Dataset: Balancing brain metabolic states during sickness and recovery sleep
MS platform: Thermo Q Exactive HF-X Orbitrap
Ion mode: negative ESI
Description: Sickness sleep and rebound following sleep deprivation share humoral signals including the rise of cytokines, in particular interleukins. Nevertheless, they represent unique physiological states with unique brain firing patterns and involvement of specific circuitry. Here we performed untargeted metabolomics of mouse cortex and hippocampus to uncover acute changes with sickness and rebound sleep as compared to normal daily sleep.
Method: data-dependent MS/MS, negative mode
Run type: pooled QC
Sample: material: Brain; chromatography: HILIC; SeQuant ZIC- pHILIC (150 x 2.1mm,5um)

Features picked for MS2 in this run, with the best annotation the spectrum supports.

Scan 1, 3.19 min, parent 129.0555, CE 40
57.0345		0.812 (C3H5O- (loss of C3H4O2))
59.0137		0.362 (C2H3O2- (loss of C4H6O))
67.0190		1.000 (C4H3O- (loss of C2H6O2))
85.0294		0.428 (C4H5O2- (loss of C2H4O))
85.0658		0.206 (C5H9O- (loss of CO2))
88.0403		0.354
129.0558		0.434 (C6H9O3- precursor)
-> The ion is C6H9O3-. (p = 1.00)

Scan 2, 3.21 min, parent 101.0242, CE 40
57.0342		0.775 (C3H5O- (loss of CO2))
73.0295		0.635 (C3H5O2- (loss of CO))
88.9038		0.759
98.0587		0.600
101.0243		1.000 (C4H5O3- precursor)
-> The ion is C4H5O3-. (p = 1.00)

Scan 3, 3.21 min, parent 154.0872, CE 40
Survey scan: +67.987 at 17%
61.9884		0.029
82.0297		0.065 (C4H4NO- (loss of C4H8O))
82.0411		0.039
110.0614		0.041 (C6H8NO- (loss of C2H4O))
154.0873		1.000 (C8H12NO2- precursor)
-> The ion is C8H12NO2-. (p = 1.00)

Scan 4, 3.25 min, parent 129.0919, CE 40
55.0187		0.028 (C3H3O- (loss of C4H10O))
57.0342		0.097 (C3H5O- (loss of C4H8O))
67.0189		0.111 (C4H3O- (loss of C3H10O))
85.0289		0.029 (C4H5O2- (loss of C3H8))
88.0403		0.031
129.0920		1.000 (C7H13O2- precursor)
-> C7H13O2-; most likely C7H14O2 as [M-H]-. No structure assigned. Class: Fatty Acyls. (p = 0.97)

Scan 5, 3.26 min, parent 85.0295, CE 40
55.0187		0.182 (C3H3O- (loss of CH2O))
57.0341		0.079 (C3H5O- (loss of CO))
62.0922		0.033
85.0294		1.000 (C4H5O2- precursor)
-> C4H5O2-; most likely C4H6O2 as [M-H]-. No structure assigned. (p = 0.98).
Candidates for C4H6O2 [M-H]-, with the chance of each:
- Cyclopropane carboxylic acid, O=C(O)C1CC1: 0.17
- 3-methyl-2H-oxet-4-ol, CC1=C(O)OC1: 0.07
- something else: 0.76
